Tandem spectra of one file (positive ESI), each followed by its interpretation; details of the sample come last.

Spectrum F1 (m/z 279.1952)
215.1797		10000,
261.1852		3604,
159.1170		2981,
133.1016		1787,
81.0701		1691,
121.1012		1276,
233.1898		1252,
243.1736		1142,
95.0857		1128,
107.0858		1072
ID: Likely formula C17H26O3 ([M+H]+, ion C17H27O3+). Eluted at 3.8 min.
Annotated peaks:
261.1852: C17H25O2+ (loss of H2O)
243.1736: C17H23O+ (loss of 2 H2O)
233.1898: C16H25O+ (loss of CH2O2)
215.1797: C16H23+ (loss of CH2O2 + H2O)
159.1170: C12H15+
133.1016: C10H13+
121.1012: C9H13+
107.0858: C8H11+
95.0857: C7H11+
81.0701: C6H9+

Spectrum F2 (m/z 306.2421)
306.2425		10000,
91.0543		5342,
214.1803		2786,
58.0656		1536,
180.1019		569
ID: Likely formula C19H32NO2 ([M]+, ion C19H32NO2+). Eluted at 3.8 min.
Annotated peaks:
306.2425: precursor
214.1803: C12H24NO2+ (loss of C7H8)
180.1019: C10H14NO2+
91.0543: C7H7+
58.0656: C3H8N+
Possible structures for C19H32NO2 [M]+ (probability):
C[N+](C)(CCCCCCCCCC(=O)O)Cc1ccccc1 (in silico) (0.21)
none of these (0.79)

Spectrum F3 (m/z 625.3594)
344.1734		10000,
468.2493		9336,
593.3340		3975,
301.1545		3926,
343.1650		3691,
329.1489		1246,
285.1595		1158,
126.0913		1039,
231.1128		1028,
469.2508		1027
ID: Likely formula C34H48N4O7 ([M+H]+, ion C34H49N4O7+). Eluted at 3.8 min.
Annotated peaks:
593.3340: C33H45N4O6+ (loss of CH4O)
468.2493: C26H34N3O5+
344.1734: C19H24N2O4+•
343.1650: C19H23N2O4+
329.1489: C18H21N2O4+
301.1545: C17H21N2O3+
285.1595: C17H21N2O2+
231.1128: C13H15N2O2+
126.0913: C7H12NO+

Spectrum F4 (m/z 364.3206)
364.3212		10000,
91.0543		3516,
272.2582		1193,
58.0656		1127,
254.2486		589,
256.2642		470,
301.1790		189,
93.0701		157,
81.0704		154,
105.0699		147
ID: Ion formula C23H42NO2+; adduct and structure open. Likely class: Benzene and substituted derivatives. Eluted at 3.9 min.
Annotated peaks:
364.3212: precursor
272.2582: C16H34NO2+ (loss of C7H8)
256.2642: C16H34NO+
254.2486: C16H32NO+
105.0699: C8H9+
93.0701: C7H9+
91.0543: C7H7+
81.0704: C6H9+
58.0656: C3H8N+

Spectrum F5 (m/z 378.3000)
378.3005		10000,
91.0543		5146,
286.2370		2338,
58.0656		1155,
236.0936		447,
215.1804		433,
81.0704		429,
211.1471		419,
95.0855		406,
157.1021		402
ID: Ion formula C23H40NO3+; adduct and structure open. Eluted at 3.9 min.
Annotated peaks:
378.3005: precursor
286.2370: C16H32NO3+ (loss of C7H8)
215.1804: C16H23+
157.1021: C12H13+
95.0855: C7H11+
91.0543: C7H7+
81.0704: C6H9+
58.0656: C3H8N+

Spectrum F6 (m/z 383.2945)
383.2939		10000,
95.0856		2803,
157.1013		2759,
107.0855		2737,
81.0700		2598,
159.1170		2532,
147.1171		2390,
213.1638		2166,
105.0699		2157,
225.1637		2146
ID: Ion formula C26H39O2+; adduct and structure open. Likely class: Steroids and steroid derivatives. Eluted at 3.9 min.
Annotated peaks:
383.2939: precursor
225.1637: C17H21+
213.1638: C16H21+
159.1170: C12H15+
157.1013: C12H13+
147.1171: C11H15+
107.0855: C8H11+
105.0699: C8H9+
95.0856: C7H11+
81.0700: C6H9+

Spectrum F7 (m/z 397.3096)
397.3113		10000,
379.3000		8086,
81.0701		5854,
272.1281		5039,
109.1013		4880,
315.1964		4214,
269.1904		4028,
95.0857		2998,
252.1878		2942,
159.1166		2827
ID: Ion formula C27H41O2+; adduct and structure open. Likely class: Steroids and steroid derivatives. Eluted at 3.9 min.
Annotated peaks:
397.3113: precursor
379.3000: C27H39O+ (loss of H2O)
269.1904: C19H25O+
252.1878: C19H24+•
159.1166: C12H15+
109.1013: C8H13+
95.0857: C7H11+
81.0701: C6H9+

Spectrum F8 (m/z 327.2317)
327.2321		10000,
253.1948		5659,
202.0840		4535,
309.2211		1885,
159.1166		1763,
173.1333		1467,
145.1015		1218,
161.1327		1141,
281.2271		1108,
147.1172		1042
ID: Ion formula C22H31O2+; adduct and structure open. Likely class: Steroids and steroid derivatives. Eluted at 4.0 min.
Annotated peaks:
327.2321: precursor
309.2211: C22H29O+ (loss of H2O)
281.2271: C21H29+ (loss of CH2O2)
253.1948: C19H25+ (loss of C3H6O2)
173.1333: C13H17+
161.1327: C12H17+
159.1166: C12H15+
147.1172: C11H15+
145.1015: C11H13+

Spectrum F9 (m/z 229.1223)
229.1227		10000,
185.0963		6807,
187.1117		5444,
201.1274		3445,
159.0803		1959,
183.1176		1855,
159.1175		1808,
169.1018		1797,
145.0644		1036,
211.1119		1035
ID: Ion formula C15H17O2+; adduct and structure open. Eluted at 4.0 min.
Annotated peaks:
229.1227: precursor
211.1119: C15H15O+ (loss of H2O)
201.1274: C14H17O+ (loss of CO)
187.1117: C13H15O+ (loss of C2H2O)
185.0963: C13H13O+ (loss of C2H4O)
183.1176: C14H15+ (loss of CH2O2)
169.1018: C13H13+ (loss of C2H4O2)
159.1175: C12H15+ (loss of C3H2O2)
159.0803: C11H11O+ (loss of C4H6O)
145.0644: C10H9O+ (loss of C5H8O)

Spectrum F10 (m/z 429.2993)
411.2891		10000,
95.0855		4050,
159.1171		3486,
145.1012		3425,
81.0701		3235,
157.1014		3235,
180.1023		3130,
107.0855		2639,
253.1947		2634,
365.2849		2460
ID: Ion formula C27H41O4+; adduct and structure open. Likely class: Steroids and steroid derivatives. Eluted at 4.0 min.
Annotated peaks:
411.2891: C27H39O3+ (loss of H2O)
365.2849: C26H37O+ (loss of CH2O2 + H2O)
253.1947: C19H25+
159.1171: C12H15+
157.1014: C12H13+
145.1012: C11H13+
107.0855: C8H11+
95.0855: C7H11+
81.0701: C6H9+

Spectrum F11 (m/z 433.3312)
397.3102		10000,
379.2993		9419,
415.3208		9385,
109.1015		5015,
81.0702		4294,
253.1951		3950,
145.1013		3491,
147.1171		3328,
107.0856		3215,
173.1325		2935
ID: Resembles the [M+H]+ spectrum of cholestan-6-oxo-3,5-diol (LMST01010126) (CC(C)CCCC(C)C1CCC2C3CC(=O)C4(O)CC(O)CCC4(C)C3CCC12C, m/z 419.3520); the precursor differs by +O -H2. Likely C27H44O4, observed as [M+H]+. Treat the relationship as a lead only. Eluted at 4.0 min.
Annotated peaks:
415.3208: C27H43O3+ (loss of H2O)
397.3102: C27H41O2+ (loss of 2 H2O)
379.2993: C27H39O+ (loss of 3 H2O)
173.1325: C13H17+
147.1171: C11H15+
145.1013: C11H13+
109.1015: C8H13+
107.0856: C8H11+
81.0702: C6H9+

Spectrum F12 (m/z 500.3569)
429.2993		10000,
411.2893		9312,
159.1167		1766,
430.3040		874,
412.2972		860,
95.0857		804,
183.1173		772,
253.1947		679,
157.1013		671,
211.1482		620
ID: Likely formula C27H46O7 ([M+NH4]+, ion C27H50NO7+). Likely class: Steroids and steroid derivatives. Eluted at 4.0 min.
Annotated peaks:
429.2993: C27H41O4+ (loss of H9NO3)
411.2893: C27H39O3+ (loss of H11NO4)
253.1947: C19H25+
211.1482: C16H19+
183.1173: C14H15+
159.1167: C12H15+
157.1013: C12H13+
95.0857: C7H11+
Possible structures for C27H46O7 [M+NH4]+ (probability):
CC(CCC(O)C(C)C(=O)O)C1CCC2C3C(O)CC4CC(O)CC(O)C4(C)C3CC(O)C12C (0.09)
CC(CCC(O)C(C)C(=O)O)C1CCC2C3C(O)C(O)C4CC(O)CCC4(C)C3CC(O)C12C (0.06)
none of these (0.85)

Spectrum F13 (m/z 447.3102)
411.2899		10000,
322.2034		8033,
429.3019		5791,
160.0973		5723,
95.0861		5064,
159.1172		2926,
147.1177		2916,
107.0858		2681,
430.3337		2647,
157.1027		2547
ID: Ion formula C27H43O5+; adduct and structure open. Eluted at 4.0 min.
Annotated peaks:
429.3019: C27H41O4+ (loss of H2O)
411.2899: C27H39O3+ (loss of 2 H2O)
159.1172: C12H15+
147.1177: C11H15+
107.0858: C8H11+
95.0861: C7H11+
Possible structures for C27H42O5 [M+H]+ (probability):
CC(CCC(=O)O)C1CCC2(C)C3C(=O)CC4C(C)(C)C(O)CCC4(C)C3C(=O)CC12C (0.22)
CC(C)C1OC2CC3C4CC(=O)C5CC(O)CCC5(C)C4C(O)CC3(C)C2C(C)CC1=O (0.05)
none of these (0.73)

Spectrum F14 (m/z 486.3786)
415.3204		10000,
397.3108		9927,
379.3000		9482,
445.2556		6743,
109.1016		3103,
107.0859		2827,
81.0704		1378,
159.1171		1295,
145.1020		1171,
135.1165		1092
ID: Likely formula C27H48O6 ([M+NH4]+, ion C27H52NO6+). Likely class: Steroids and steroid derivatives. Eluted at 4.0 min.
Annotated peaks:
415.3204: C27H43O3+ (loss of H9NO3)
397.3108: C27H41O2+ (loss of H11NO4)
159.1171: C12H15+
145.1020: C11H13+
135.1165: C10H15+
109.1016: C8H13+
107.0859: C8H11+
81.0704: C6H9+

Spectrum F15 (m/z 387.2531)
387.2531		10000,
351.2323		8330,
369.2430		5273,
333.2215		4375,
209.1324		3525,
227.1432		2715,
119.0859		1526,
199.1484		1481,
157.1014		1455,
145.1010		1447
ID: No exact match. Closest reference: 3alpha,6beta,7beta,12alpha-Tetrahydroxy-5beta-cholan-24-oic Acid, CC(CCC(=O)O)C1CCC2C3C(O)C(O)C4CC(O)CCC4(C)C3CC(O)C12C ([M+H-2H2O]+ 389.2686), shifted by -2.0157 (-H2). That gives C24H35O4+. The formula is firmer than the structure. Eluted at 4.0 min.
Annotated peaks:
387.2531: precursor
369.2430: C24H33O3+ (loss of H2O)
351.2323: C24H31O2+ (loss of 2 H2O)
333.2215: C24H29O+ (loss of 3 H2O)
227.1432: C16H19O+
209.1324: C16H17+
199.1484: C15H19+
157.1014: C12H13+
145.1010: C11H13+
119.0859: C9H11+

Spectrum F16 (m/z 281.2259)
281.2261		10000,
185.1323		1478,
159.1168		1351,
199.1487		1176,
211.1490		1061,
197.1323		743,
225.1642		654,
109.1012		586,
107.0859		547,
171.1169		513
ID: Ion formula C21H29+; adduct and structure open. Eluted at 4.0 min.
Annotated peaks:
281.2261: precursor
225.1642: C17H21+ (loss of C4H8)
211.1490: C16H19+ (loss of C5H10)
199.1487: C15H19+ (loss of C6H10)
197.1323: C15H17+ (loss of C6H12)
185.1323: C14H17+ (loss of C7H12)
171.1169: C13H15+
159.1168: C12H15+
109.1012: C8H13+
107.0859: C8H11+

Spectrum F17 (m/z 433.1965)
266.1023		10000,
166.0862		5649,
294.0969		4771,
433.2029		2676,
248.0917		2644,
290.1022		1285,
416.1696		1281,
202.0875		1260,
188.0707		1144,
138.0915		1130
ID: Ion formula C22H29N2O7+; adduct and structure open. Eluted at 4.1 min.
Annotated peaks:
416.1696: C22H26NO7+ (loss of NH3)
294.0969: C14H16NO6+
290.1022: C15H16NO5+
266.1023: C13H16NO5+
248.0917: C13H14NO4+
188.0707: C11H10NO2+
166.0862: C9H12NO2+
138.0915: C8H12NO+

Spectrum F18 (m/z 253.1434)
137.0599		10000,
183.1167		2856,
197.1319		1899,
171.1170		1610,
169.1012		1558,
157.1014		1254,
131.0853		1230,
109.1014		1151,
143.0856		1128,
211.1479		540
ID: Likely formula C14H20O4 ([M+H]+, ion C14H21O4+). Eluted at 4.1 min.
Annotated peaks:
171.1170: C13H15+ (loss of CH6O4)
169.1012: C13H13+ (loss of CH8O4)
157.1014: C12H13+ (loss of C2H8O4)
143.0856: C11H11+
137.0599: C8H9O2+
131.0853: C10H11+
109.1014: C8H13+
Possible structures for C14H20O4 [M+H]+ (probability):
7-(3-hydroxy-5-methoxyphenyl)heptanoic acid, COc1cc(O)cc(CCCCCCC(=O)O)c1 (0.07)
COc1cc(CCCCCCC(=O)O)ccc1O (in silico) (0.06)
none of these (0.87)

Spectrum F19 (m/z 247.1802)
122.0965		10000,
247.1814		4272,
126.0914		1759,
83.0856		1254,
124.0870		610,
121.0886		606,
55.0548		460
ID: Ion formula C15H23N2O+; adduct and structure open. Eluted at 4.1 min.
Annotated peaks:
247.1814: precursor
126.0914: C7H12NO+
122.0965: C8H12N+
83.0856: C6H11+
55.0548: C4H7+

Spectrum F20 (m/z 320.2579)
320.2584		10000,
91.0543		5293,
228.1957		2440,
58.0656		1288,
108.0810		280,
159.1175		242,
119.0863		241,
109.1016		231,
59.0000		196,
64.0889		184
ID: Likely formula C20H34NO2 ([M]+, ion C20H34NO2+). Eluted at 4.1 min.
Annotated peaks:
320.2584: precursor
228.1957: C13H26NO2+ (loss of C7H8)
159.1175: C12H15+
119.0863: C9H11+
109.1016: C8H13+
108.0810: C7H10N+
91.0543: C7H7+
58.0656: C3H8N+
Possible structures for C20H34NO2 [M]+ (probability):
C[N+](C)(CCCCCCCCCCC(=O)O)Cc1ccccc1 (in silico) (0.17)
none of these (0.83)

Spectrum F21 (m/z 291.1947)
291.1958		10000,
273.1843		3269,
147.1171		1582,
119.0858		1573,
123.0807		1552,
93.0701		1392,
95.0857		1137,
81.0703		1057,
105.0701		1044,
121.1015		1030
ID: Ion formula C18H27O3+; adduct and structure open. Eluted at 4.1 min.
Annotated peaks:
291.1958: precursor
273.1843: C18H25O2+ (loss of H2O)
147.1171: C11H15+
123.0807: C8H11O+
121.1015: C9H13+
119.0858: C9H11+
105.0701: C8H9+
95.0857: C7H11+
93.0701: C7H9+
81.0703: C6H9+

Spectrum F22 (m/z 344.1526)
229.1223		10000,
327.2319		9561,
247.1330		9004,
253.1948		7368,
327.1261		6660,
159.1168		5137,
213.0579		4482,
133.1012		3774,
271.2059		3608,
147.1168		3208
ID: Likely formula C16H22O5S ([M+NH4]+, ion C16H26NO5S+). Eluted at 4.1 min.
Annotated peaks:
327.1261: C16H23O5S+ (loss of NH3)
247.1330: C15H19O3+ (loss of CH7NO2S)
229.1223: C15H17O2+
213.0579: C10H13O3S+
159.1168: C12H15+
147.1168: C11H15+
133.1012: C10H13+

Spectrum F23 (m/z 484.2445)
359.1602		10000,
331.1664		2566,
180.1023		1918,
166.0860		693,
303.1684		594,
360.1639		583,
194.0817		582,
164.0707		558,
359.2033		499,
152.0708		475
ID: Likely formula C26H33N3O6 ([M+H]+, ion C26H34N3O6+). Likely class: Tetrapyrroles and derivatives. Eluted at 4.2 min.
Annotated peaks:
359.1602: C19H23N2O5+
331.1664: C18H23N2O4+
194.0817: C10H12NO3+
180.1023: C10H14NO2+
166.0860: C9H12NO2+
164.0707: C9H10NO2+
152.0708: C8H10NO2+

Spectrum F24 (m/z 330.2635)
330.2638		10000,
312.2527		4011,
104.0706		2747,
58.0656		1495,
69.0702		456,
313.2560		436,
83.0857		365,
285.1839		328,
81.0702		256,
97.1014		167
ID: Ion formula C18H36NO4+; adduct and structure open. Likely class: Carboxylic acids and derivatives. Eluted at 4.2 min.
Annotated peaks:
330.2638: precursor
312.2527: C18H34NO3+ (loss of H2O)
104.0706: C4H10NO2+
97.1014: C7H13+
83.0857: C6H11+
81.0702: C6H9+
69.0702: C5H9+
58.0656: C3H8N+
Possible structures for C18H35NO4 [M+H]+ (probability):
C[N+](C)(CCCCCCCCCCCCCC(=O)O)CC(=O)[O-] (in silico) (0.12)
none of these (0.88)

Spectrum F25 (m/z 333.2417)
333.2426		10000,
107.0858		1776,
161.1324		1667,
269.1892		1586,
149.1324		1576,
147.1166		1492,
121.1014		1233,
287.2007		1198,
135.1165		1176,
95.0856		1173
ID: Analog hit: cholic acid | CC(CCC(=O)O)C1CCC2C3C(O)CC4CC(O)CCC4(C)C3CC(O)C12C | [M+H-H2O]+ | delta -58.0419 | -C3H6O. Ion formula C21H33O3+. Treat the relationship as a lead only. Eluted at 4.2 min.
Annotated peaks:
333.2426: precursor
161.1324: C12H17+
149.1324: C11H17+
147.1166: C11H15+
135.1165: C10H15+
121.1014: C9H13+
107.0858: C8H11+
95.0856: C7H11+

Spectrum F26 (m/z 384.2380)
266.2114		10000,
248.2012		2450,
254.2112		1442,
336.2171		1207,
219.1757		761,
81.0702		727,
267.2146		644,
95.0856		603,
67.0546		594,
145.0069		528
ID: Best ion formula, uncertain: C20H34NO6+. Eluted at 4.2 min.
Annotated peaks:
336.2171: C19H30NO4+ (loss of CH4O2)
266.2114: C16H28NO2+
254.2112: C15H28NO2+
248.2012: C16H26NO+
95.0856: C7H11+
81.0702: C6H9+
67.0546: C5H7+

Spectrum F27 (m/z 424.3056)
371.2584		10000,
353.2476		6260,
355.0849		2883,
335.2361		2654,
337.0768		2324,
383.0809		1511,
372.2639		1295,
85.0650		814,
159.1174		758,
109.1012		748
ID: Likely formula C24H38O5 ([M+NH4]+, ion C24H42NO5+). Eluted at 4.2 min.
Annotated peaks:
371.2584: C24H35O3+ (loss of 2 H2O + NH3)
353.2476: C24H33O2+ (loss of H9NO3)
335.2361: C24H31O+ (loss of H11NO4)
159.1174: C12H15+
109.1012: C8H13+
85.0650: C5H9O+
Possible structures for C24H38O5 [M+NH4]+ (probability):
3-alpha-7-beta-12-keto, CC(CCC(=O)O)C1CCC2C3C(O)CC4CC(O)CCC4(C)C3CC(=O)C12C (0.26)
7-Ketodeoxycholic acid, CC(CCC(=O)O)C1CCC2C3C(=O)CC4CC(O)CCC4(C)C3CC(O)C12C (0.17)
3beta,7alpha,12alpha-Trihydroxychol-5-en-24-oic Acid, CC(CCC(=O)O)C1CCC2C3C(O)C=C4CC(O)CCC4(C)C3CC(O)C12C (0.06)
CC(CCC(=O)O)C1CCC2C3CCC4CC(O)CC(=O)C4(C)C3CC(O)C12C (0.04)
none of these (0.47)

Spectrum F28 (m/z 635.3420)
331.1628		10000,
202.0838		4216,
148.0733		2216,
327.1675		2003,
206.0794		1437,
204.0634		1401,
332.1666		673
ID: Unassigned. Eluted at 4.3 min.

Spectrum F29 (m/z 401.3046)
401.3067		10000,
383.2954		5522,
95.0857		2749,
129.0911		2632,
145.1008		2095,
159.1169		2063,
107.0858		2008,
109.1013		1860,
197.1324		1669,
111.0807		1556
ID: Ion formula C26H41O3+; adduct and structure open. Likely class: Steroids and steroid derivatives. Eluted at 4.3 min.
Annotated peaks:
401.3067: precursor
383.2954: C26H39O2+ (loss of H2O)
197.1324: C15H17+
159.1169: C12H15+
145.1008: C11H13+
129.0911: C7H13O2+
111.0807: C7H11O+
109.1013: C8H13+
107.0858: C8H11+
95.0857: C7H11+

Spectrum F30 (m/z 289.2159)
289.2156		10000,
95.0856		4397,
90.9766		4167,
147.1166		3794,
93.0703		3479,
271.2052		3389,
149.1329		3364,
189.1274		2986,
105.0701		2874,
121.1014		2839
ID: Ion formula C19H29O2+; adduct and structure open. Eluted at 4.3 min.
Annotated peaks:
289.2156: precursor
271.2052: C19H27O+ (loss of H2O)
189.1274: C13H17O+
149.1329: C11H17+
147.1166: C11H15+
121.1014: C9H13+
105.0701: C8H9+
95.0856: C7H11+
93.0703: C7H9+
Possible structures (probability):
Oxandrolone, CC12COC(=O)CC1CCC1C2CCC2(C)C1CCC2(C)O as [M+H-H2O]+ (0.11)
CC1CCC2C3CCC4CC(=O)OC(O)C4(C)C3CCC12C as [M+H-H2O]+ (0.06)
CC12CCC(=O)OC1CCC1C2CCC2(C)C1CCC2(C)O as [M+H-H2O]+ (0.03)
CC12CC(=O)C3C(CCC4CCCCC43C)C1CCC2=O as [M+H]+ (0.03)
none of these (0.77)

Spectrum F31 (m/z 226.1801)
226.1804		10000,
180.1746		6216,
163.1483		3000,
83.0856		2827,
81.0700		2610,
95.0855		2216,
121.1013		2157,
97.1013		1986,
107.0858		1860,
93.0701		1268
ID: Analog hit: FA 13:1;O2 | [M+H-H2O]+ | delta -0.9840 | +HN -O. That gives C13H24NO2+. Reads as O replaced by NH (such as acid to amide). The link is tentative. Eluted at 4.3 min.
Annotated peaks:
226.1804: precursor
180.1746: C12H22N+ (loss of CH2O2)
163.1483: C12H19+ (loss of CH5NO2)
121.1013: C9H13+
107.0858: C8H11+
97.1013: C7H13+
95.0855: C7H11+
93.0701: C7H9+
83.0856: C6H11+
81.0700: C6H9+

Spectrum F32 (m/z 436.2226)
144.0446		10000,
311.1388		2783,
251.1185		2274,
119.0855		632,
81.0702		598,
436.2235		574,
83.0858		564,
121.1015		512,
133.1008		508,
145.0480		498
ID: Ion formula C25H30N3O4+; adduct and structure open. Eluted at 4.4 min.
Annotated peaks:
436.2235: precursor
311.1388: C18H19N2O3+
251.1185: C16H15N2O+
144.0446: C9H6NO+
133.1008: C10H13+
121.1015: C9H13+
119.0855: C9H11+
83.0858: C6H11+
81.0702: C6H9+

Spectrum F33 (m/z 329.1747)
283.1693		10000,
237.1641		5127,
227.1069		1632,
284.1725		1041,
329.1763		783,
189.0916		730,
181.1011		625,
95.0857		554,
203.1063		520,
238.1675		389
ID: Ion formula C20H25O4+; adduct and structure open. Eluted at 4.4 min.
Annotated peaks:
329.1763: precursor
283.1693: C19H23O2+ (loss of CH2O2)
237.1641: C18H21+ (loss of C2H4O4)
227.1069: C15H15O2+
203.1063: C13H15O2+
189.0916: C12H13O2+
181.1011: C14H13+
95.0857: C7H11+

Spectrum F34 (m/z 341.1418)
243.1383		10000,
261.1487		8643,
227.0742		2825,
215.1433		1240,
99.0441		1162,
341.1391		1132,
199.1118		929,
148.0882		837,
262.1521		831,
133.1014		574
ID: Ion formula C17H25O5S+; adduct and structure open. This ion alone may not settle the call. Eluted at 4.4 min.
Annotated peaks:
341.1391: precursor
261.1487: C16H21O3+ (loss of CH4O2S)
243.1383: C16H19O2+ (loss of CH6O3S)
227.0742: C11H15O3S+
215.1433: C15H19O+
199.1118: C14H15O+
133.1014: C10H13+
99.0441: C5H7O2+

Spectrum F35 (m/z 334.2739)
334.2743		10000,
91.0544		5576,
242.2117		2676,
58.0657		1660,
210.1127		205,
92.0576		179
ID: Likely formula C21H36NO2 ([M]+, ion C21H36NO2+). Likely class: Benzene and substituted derivatives. Eluted at 4.4 min.
Annotated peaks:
334.2743: precursor
242.2117: C14H28NO2+ (loss of C7H8)
91.0544: C7H7+
58.0657: C3H8N+
Possible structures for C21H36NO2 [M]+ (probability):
C[N+](C)(CCCCCCCCCCCC(=O)O)Cc1ccccc1 (in silico) (0.20)
none of these (0.80)

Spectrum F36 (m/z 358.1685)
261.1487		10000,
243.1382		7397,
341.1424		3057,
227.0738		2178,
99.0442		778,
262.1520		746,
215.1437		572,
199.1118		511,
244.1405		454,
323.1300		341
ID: Likely formula C17H24O5S ([M+NH4]+, ion C17H28NO5S+). Eluted at 4.4 min.
Annotated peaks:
341.1424: C17H25O5S+ (loss of NH3)
261.1487: C16H21O3+ (loss of CH7NO2S)
243.1382: C16H19O2+
227.0738: C11H15O3S+
215.1437: C15H19O+
199.1118: C14H15O+
99.0442: C5H7O2+

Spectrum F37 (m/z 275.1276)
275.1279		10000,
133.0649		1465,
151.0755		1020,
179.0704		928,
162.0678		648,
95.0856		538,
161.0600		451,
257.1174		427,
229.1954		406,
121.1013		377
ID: Ion formula C16H19O4+; adduct and structure open. Eluted at 4.4 min.
Annotated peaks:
275.1279: precursor
257.1174: C16H17O3+ (loss of H2O)
179.0704: C10H11O3+ (loss of C6H8O)
162.0678: C10H10O2+•
161.0600: C10H9O2+
151.0755: C9H11O2+
133.0649: C9H9O+
121.1013: C9H13+
95.0856: C7H11+

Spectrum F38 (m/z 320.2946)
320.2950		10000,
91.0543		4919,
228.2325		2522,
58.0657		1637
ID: Likely formula C21H38NO ([M]+, ion C21H38NO+). Likely class: Benzene and substituted derivatives. Eluted at 4.4 min.
Annotated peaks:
320.2950: precursor
228.2325: C14H30NO+ (loss of C7H8)
91.0543: C7H7+
58.0657: C3H8N+
Possible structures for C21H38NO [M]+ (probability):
benzyl-(12-hydroxydodecyl)-dimethylazanium, C[N+](C)(CCCCCCCCCCCCO)Cc1ccccc1 (0.48)
benzyl-(2-hydroxydodecyl)-dimethylazanium, CCCCCCCCCCC(O)C[N+](C)(C)Cc1ccccc1 (0.12)
benzyl-(11-hydroxydodecyl)-dimethylazanium, CC(O)CCCCCCCCCC[N+](C)(C)Cc1ccccc1 (0.10)
none of these (0.30)

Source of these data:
Source: Rattus norvegicus
MS platform: Q Exactive
Study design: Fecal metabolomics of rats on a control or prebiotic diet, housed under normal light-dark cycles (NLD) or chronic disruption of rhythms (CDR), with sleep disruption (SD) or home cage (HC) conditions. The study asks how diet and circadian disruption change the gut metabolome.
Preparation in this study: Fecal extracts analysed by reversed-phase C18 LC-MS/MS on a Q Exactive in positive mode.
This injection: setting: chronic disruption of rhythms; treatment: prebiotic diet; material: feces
Dataset: ONR Primary - Rat - fecal
Repository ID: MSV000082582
